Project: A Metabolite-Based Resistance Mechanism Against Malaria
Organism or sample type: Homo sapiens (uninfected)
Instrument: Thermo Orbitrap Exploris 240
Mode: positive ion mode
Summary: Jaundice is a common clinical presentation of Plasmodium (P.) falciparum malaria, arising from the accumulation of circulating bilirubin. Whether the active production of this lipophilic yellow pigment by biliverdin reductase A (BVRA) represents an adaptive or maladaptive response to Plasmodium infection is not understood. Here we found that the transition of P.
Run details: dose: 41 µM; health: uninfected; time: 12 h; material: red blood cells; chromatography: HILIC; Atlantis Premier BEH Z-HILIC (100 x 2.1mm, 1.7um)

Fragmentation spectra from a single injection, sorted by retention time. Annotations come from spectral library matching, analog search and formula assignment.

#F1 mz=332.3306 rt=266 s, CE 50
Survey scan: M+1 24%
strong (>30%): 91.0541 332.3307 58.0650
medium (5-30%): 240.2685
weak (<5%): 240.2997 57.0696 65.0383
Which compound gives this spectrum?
Ion formula C23H42N+; adduct and structure open.
Fragment ions: 332.3307 precursor | 240.2685 C16H34N+ | 91.0541 C7H7+ | 58.0650 C3H8N+

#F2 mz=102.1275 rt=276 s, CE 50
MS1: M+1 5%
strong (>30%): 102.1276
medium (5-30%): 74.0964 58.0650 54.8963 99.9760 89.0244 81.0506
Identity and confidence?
Likely formula C6H15N ([M+H]+, ion C6H16N+).
Possible structures for C6H15N [M+H]+ (probability): 49% Triethylamine, CCN(CC)CC | 15% hexylamine, CCCCCCN | 5% methanidyl(pentan-2-yl)azanium, [CH2-][NH2+]C(C)CCC | 31% other
Fragment ions: 102.1276 precursor | 74.0964 C4H12N+ | 58.0650 C3H8N+

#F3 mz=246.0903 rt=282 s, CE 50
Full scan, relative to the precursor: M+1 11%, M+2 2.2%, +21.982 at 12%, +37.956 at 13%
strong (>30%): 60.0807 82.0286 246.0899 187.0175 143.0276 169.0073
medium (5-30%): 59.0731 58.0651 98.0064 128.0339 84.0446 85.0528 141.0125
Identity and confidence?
Ion formula C9H16N3O3S+; adduct and structure open.
Possible structures for C9H15N3O3S [M+H]+ (probability): 8% C[N+](C)(C)C(CC1NC(=S)NC1=O)C(=O)[O-] (in silico) | 6% C[N+](C)(C)C(C(=O)[O-])C(O)c1c[nH]c(=S)[nH]1 | 86% other
Fragment ions: 246.0899 precursor | 187.0175 C6H7N2O3S+ | 169.0073 C6H5N2O2S+ | 143.0276 C5H7N2OS+ | 141.0125 C5H5N2OS+ | 128.0339 C5H6NO3+ | 98.0064 C4H4NS+ | 84.0446 C4H6NO+ | 82.0286 C4H4NO+ | 60.0807 C3H10N+ | 58.0651 C3H8N+

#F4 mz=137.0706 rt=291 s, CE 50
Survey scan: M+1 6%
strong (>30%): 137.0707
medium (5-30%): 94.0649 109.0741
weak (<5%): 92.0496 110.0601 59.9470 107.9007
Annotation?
Ion formula C7H9N2O+; adduct and structure open.
Fragment ions: 137.0707 precursor | 110.0601 C6H8NO+ | 94.0649 C6H8N+ | 92.0496 C6H6N+

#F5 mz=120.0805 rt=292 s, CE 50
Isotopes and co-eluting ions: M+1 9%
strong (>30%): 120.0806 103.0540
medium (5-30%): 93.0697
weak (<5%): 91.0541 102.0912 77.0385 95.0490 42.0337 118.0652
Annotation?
Ion formula C8H10N+; adduct and structure open. May be an in-source fragment.
Fragment ions: 120.0806 precursor | 103.0540 C8H7+ | 93.0697 C7H9+ | 91.0541 C7H7+

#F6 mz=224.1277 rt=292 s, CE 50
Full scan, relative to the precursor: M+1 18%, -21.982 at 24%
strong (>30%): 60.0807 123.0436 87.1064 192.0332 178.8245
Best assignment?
Ion formula C12H18NO3+; adduct and structure open.
Fragment ions: 123.0436 C7H7O2+ | 60.0807 C3H10N+

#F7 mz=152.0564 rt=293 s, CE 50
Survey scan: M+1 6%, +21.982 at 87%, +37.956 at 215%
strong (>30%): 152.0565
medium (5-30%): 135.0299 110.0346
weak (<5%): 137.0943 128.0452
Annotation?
Ion formula C5H6N5O+; adduct and structure open.
Fragment ions: 152.0565 precursor | 135.0299 C5H3N4O+ | 110.0346 C4H4N3O+

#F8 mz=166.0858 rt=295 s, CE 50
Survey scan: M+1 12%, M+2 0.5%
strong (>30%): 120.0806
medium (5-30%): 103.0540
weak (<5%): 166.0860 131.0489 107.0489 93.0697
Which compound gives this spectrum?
Phenylalanine, C9H11NO2, [M+H]+, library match (level 2). SMILES c1ccccc1CC(N)C(=O)O Stereochemistry is not determined.
Fragment ions: 166.0860 precursor | 131.0489 C9H7O+ | 120.0806 C8H10N+ | 107.0489 C7H7O+ | 103.0540 C8H7+ | 93.0697 C7H9+

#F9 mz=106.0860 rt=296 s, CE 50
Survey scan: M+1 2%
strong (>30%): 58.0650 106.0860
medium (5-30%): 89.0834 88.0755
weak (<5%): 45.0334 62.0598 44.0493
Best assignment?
Likely formula C4H11NO2 ([M+H]+, ion C4H12NO2+).
Possible structures for C4H11NO2 [M+H]+ (probability): 49% 2-hydroxy-N,N-dimethylethanamine oxide, C[N+](C)([O-])CCO | 51% other
Fragment ions: 106.0860 precursor | 88.0755 C4H10NO+ | 58.0650 C3H8N+

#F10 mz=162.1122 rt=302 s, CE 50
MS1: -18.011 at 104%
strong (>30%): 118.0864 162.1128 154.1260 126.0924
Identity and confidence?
Ion formula C7H16NO3+; adduct and structure open.
Fragment ions: 162.1128 precursor | 118.0864 C5H12NO2+

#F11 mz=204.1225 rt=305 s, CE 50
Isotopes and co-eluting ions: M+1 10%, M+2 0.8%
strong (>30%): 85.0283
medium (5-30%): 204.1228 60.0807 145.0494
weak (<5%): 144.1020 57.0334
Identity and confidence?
Ion formula C9H18NO4+; adduct and structure open. Likely class: Carboxylic acids and derivatives.
Fragment ions: 204.1228 precursor | 145.0494 C6H9O4+ | 85.0283 C4H5O2+ | 60.0807 C3H10N+

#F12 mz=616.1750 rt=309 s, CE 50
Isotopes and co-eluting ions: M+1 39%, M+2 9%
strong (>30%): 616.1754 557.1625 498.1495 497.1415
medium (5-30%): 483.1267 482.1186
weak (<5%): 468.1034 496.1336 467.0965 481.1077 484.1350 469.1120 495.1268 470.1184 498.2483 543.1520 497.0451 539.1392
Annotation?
Unknown.

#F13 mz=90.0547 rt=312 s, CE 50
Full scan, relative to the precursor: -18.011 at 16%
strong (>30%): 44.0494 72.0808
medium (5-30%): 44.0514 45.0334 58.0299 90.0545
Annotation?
Likely formula C3H7NO2 ([M+H]+, ion C3H8NO2+). Likely class: Carboxylic acids and derivatives.
Possible structures for C3H7NO2 [M+H]+ (probability): 49% Alanine, CC(N)C(=O)O | 13% Sarcosine, CNCC(=O)O | 38% other
Fragment ions: 90.0545 precursor | 45.0334 C2H5O+ | 44.0494 C2H6N+

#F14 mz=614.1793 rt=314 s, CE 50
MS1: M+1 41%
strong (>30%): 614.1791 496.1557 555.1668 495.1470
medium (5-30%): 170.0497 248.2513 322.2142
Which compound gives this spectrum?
No confident match or formula.

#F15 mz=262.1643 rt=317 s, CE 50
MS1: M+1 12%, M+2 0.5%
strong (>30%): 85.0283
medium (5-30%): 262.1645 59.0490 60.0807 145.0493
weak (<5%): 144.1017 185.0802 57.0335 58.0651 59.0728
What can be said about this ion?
acylcarnitine; CAR 5:0;O; C12H23NO5; [M+H]+.
Fragment ions: 262.1645 precursor | 145.0493 C6H9O4+ | 144.1017 C7H14NO2+ | 85.0283 C4H5O2+ | 60.0807 C3H10N+ | 59.0490 C3H7O+

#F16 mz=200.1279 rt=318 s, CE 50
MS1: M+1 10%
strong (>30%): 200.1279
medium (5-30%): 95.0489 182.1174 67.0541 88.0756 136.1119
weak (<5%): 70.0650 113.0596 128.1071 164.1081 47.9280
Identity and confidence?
Likely formula C10H17NO3 ([M+H]+, ion C10H18NO3+).
Fragment ions: 200.1279 precursor | 182.1174 C10H16NO2+ | 136.1119 C9H14N+ | 128.1071 C7H14NO+ | 113.0596 C6H9O2+ | 95.0489 C6H7O+ | 88.0756 C4H10NO+ | 70.0650 C4H8N+ | 67.0541 C5H7+

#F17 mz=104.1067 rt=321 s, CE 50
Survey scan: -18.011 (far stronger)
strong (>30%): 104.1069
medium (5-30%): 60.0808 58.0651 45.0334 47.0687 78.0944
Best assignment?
Ion formula C5H14NO+; adduct and structure open. Likely class: Organonitrogen compounds.
Fragment ions: 104.1069 precursor | 60.0808 C3H10N+ | 58.0651 C3H8N+ | 45.0334 C2H5O+

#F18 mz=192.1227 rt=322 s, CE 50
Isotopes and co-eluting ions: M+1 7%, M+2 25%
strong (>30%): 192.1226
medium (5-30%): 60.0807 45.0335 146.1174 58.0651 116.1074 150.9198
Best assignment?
Ion formula C8H18NO4+; adduct and structure open.
Fragment ions: 192.1226 precursor | 146.1174 C7H16NO2+ | 116.1074 C6H14NO+ | 60.0807 C3H10N+ | 58.0651 C3H8N+ | 45.0335 C2H5O+

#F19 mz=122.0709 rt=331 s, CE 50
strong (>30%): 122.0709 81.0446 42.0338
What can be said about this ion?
Ion formula C6H8N3+; adduct and structure open.
Fragment ions: 122.0709 precursor | 81.0446 C4H5N2+ | 42.0338 C2H4N+

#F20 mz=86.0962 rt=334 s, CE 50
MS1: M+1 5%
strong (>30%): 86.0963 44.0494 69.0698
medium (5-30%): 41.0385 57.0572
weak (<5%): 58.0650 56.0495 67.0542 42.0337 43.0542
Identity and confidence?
Ion formula C5H12N+; adduct and structure open. May be an in-source fragment.
Fragment ions: 86.0963 precursor | 69.0698 C5H9+ | 58.0650 C3H8N+ | 44.0494 C2H6N+ | 41.0385 C3H5+

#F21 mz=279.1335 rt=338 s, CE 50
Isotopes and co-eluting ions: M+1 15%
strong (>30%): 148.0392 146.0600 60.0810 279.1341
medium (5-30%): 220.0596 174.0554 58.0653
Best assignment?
Tentative composition C14H19N2O4+.
Fragment ions: 279.1341 precursor | 220.0596 C11H10NO4+ | 174.0554 C10H8NO2+ | 148.0392 C8H6NO2+ | 146.0600 C9H8NO+ | 60.0810 C3H10N+ | 58.0653 C3H8N+

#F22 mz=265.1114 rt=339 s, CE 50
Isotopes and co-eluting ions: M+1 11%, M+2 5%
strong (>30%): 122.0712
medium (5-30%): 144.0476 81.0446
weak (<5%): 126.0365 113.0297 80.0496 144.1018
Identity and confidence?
C12H17N4OS, seen as [M]+. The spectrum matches Thiamine, Cc1ncc(C[n+]2csc(CCO)c2C)c(=N)[nH]1 (MSI level 2).
Fragment ions: 144.0476 C6H10NOS+ | 126.0365 C6H8NS+ | 122.0712 C6H8N3+ (*Cc1cnc(C)[nH]c1=N) | 81.0446 C4H5N2+ | 80.0496 C5H6N+

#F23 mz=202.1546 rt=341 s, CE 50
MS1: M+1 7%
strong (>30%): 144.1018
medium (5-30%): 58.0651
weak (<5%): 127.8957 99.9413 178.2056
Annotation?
Ion formula C9H20N3O2+; adduct and structure open.
Fragment ions: 144.1018 C7H14NO2+ | 58.0651 C3H8N+

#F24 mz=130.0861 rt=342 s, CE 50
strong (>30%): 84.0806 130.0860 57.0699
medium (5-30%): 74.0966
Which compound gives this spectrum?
Likely formula C6H11NO2 ([M+H]+, ion C6H12NO2+). Likely class: Carboxylic acids and derivatives.
Fragment ions: 130.0860 precursor | 84.0806 C5H10N+ | 74.0966 C4H12N+ | 57.0699 C4H9+

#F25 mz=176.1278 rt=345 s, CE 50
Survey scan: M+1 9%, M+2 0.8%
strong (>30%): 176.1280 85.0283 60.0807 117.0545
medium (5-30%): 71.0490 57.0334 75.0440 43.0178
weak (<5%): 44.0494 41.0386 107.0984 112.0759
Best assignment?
Ion formula C8H18NO3+; adduct and structure open.
Fragment ions: 176.1280 precursor | 117.0545 C5H9O3+ | 85.0283 C4H5O2+ | 75.0440 C3H7O2+ | 71.0490 C4H7O+ | 60.0807 C3H10N+ | 57.0334 C3H5O+ | 43.0178 C2H3O+
